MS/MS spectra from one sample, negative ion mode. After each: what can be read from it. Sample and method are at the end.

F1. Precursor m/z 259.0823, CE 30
[59.014,48] [C2H3O2-]
[60.084,13]
[73.029,18] [C3H5O2-]
[87.009,100] [C3H3O3-]
[130.962,16]
[143.071,22] [C7H11O3-]
[161.001,14]
[171.869,15]
[191.019,14]
[259.085,32] [precursor]
Identity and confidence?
Composition C11H15O7-; not identified further. Observed at 15.3 min.

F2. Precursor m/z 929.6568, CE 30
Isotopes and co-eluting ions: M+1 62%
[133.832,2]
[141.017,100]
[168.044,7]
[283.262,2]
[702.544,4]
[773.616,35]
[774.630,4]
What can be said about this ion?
Unknown. Observed at 15.4 min.

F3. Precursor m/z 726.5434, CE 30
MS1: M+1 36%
[267.233,47] [C17H31O2-]
[279.234,6]
[281.210,5]
[281.249,100] [C18H33O2-]
[282.251,5]
[293.251,6]
[307.265,6] [C20H35O2-]
[462.300,12] [C23H45NO6P-]
[476.318,4]
[726.549,17] [precursor]
What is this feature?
C41H77NO7P-; most likely C41H78NO7P as [M-H]-. No structure assigned. Observed at 15.3 min.

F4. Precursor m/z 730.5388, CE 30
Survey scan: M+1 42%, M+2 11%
[140.012,3]
[196.038,3]
[267.233,100] [C17H31O2-]
[268.236,5]
[281.248,2]
[283.264,33] [C18H35O2-]
[284.268,2]
[295.265,2]
[480.310,4] [C23H47NO7P-]
[730.540,10] [precursor]
What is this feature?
Fragments are those of a phosphatidylethanolamine. Mass fits PE 17:1_18:0, C40H78NO8P, as [M-H]-. Observed at 15.4 min.

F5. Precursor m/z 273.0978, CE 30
[59.014,78] [C2H3O2-]
[87.009,64] [C3H3O3-]
[125.061,25] [C7H9O2-]
[169.088,41] [C9H13O3-]
[213.076,100] [C10H13O5-]
[273.100,47] [precursor]
What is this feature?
Composition C12H17O7-; not identified further. Observed at 15.4 min.

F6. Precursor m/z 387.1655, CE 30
[54.001,16]
[59.014,100] [C2H3O2-]
[87.009,21] [C3H3O3-]
[143.072,27] [C7H11O3-]
[146.871,15]
[146.922,16]
Identity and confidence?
Composition C18H27O9-; not identified further. Observed at 15.4 min.

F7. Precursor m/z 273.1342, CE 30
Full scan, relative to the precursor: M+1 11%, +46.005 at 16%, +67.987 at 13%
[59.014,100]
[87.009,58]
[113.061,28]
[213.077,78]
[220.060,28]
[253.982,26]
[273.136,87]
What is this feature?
No confident match or formula. Observed at 15.3 min.

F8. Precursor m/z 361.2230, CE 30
[57.034,19] [C3H5O-]
[59.014,100] [C2H3O2-]
[73.030,23] [C3H5O2-]
[301.166,20] [C15H25O6-]
[328.759,18]
Best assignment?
Composition C18H33O7-; not identified further. Observed at 15.4 min.

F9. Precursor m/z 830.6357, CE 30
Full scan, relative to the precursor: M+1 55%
[89.024,53] [C3H5O3-]
[101.024,41] [C4H5O3-]
[113.025,17] [C5H5O3-]
[119.035,60] [C4H7O4-]
[267.235,36]
[279.234,25]
[590.552,82] [C38H72NO3-]
[608.555,55]
[770.615,100] [C44H84NO9-]
[771.619,19]
Which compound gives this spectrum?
C46H88NO11-; most likely C44H85NO9 as [M+CH3COO]-. No structure assigned. Observed at 15.4 min.

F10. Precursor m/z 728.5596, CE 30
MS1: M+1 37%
[159.150,1]
[267.233,2]
[279.232,6] [C18H31O2-]
[280.238,7]
[281.248,100] [C18H33O2-]
[282.252,9]
[446.303,5]
[464.314,8] [C23H47NO6P-]
[465.319,1]
[728.559,14] [precursor]
What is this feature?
C41H79NO7P-; most likely C41H80NO7P as [M-H]-. No structure assigned. Observed at 15.4 min.

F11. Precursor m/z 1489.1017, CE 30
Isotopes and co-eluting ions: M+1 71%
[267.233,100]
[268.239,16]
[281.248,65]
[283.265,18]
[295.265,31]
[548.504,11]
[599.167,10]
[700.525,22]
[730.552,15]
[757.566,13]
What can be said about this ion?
Not annotated. Observed at 15.3 min.

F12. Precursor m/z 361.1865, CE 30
[57.035,27] [C3H5O-]
[59.014,100] [C2H3O2-]
[73.029,34] [C3H5O2-]
[145.053,19]
[224.906,21]
[242.139,26]
Which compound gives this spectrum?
Composition C17H29O8-; not identified further. Observed at 15.3 min.

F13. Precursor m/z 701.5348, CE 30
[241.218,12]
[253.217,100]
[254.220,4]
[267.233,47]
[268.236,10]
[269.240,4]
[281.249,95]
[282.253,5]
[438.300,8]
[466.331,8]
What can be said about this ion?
Unknown. Observed at 15.4 min.

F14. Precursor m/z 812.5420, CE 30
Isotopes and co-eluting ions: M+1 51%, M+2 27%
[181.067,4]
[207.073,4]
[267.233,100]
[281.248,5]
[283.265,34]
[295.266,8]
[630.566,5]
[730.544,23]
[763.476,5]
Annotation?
Unknown. Observed at 15.3 min.

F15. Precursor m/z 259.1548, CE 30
[59.014,37] [C2H3O2-]
[70.009,14]
[87.008,100] [C3H3O3-]
[99.045,16] [C5H7O2-]
[111.136,14]
[143.072,21] [C7H11O3-]
[182.013,13]
[259.155,37] [precursor]
What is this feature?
Composition C13H23O5-; not identified further. Observed at 15.3 min.

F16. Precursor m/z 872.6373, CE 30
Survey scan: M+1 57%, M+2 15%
[168.043,3]
[281.209,3]
[281.249,100] [C18H33O2-]
[282.254,6]
[295.264,13] [C19H35O2-]
[309.280,86] [C20H37O2-]
[310.283,5]
[534.353,3]
[798.605,31]
[799.604,4]
Annotation?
PC 18:1_20:1, C46H88NO8P, [M+CH3COO]-; phosphatidylcholine by its class-specific fragments. Chain lengths come from the fragments; sn-positions and double-bond positions are open. Observed at 15.4 min.

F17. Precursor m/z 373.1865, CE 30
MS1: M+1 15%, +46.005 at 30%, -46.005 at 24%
[59.014,100] [C2H3O2-]
[87.009,41] [C3H3O3-]
[232.917,21]
What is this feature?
Composition C18H29O8-; not identified further. Observed at 15.3 min.

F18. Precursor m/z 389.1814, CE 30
[59.014,100] [C2H3O2-]
[65.035,5]
[87.009,7] [C3H3O3-]
[97.065,4]
[282.081,4]
Identity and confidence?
Composition C18H29O9-; not identified further. Observed at 15.4 min.

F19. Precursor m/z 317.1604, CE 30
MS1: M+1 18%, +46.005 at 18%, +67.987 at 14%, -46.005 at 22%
[57.035,36] [C3H5O-]
[59.014,100] [C2H3O2-]
[60.004,20]
[87.009,48] [C3H3O3-]
[99.045,82] [C5H7O2-]
[113.061,34] [C6H9O2-]
[230.266,26]
[317.161,52] [precursor]
Identity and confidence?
Composition C15H25O7-; not identified further. Observed at 15.3 min.

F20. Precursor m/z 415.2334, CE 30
[59.014,100] [C2H3O2-]
[87.009,16] [C3H3O3-]
[127.959,10]
[143.072,16] [C7H11O3-]
[161.888,11]
[404.663,12]
[415.231,20] [precursor]
What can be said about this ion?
Composition C21H35O8-; not identified further. Observed at 15.4 min.

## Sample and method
Source: Caenorhabditis elegans
Instrument: Thermo Orbitrap ID-X Tribrid
Sample metadata: method: negative mode lipidomics, C18; time: day 1 adult; material: whole worms (day 1 adults); medium: NGM plates with OP50, 51 mM NaCl; genotype: osm-8(dr170) ptr-23(dr180) double mutant; sample source: C.Elegans tissue
Project: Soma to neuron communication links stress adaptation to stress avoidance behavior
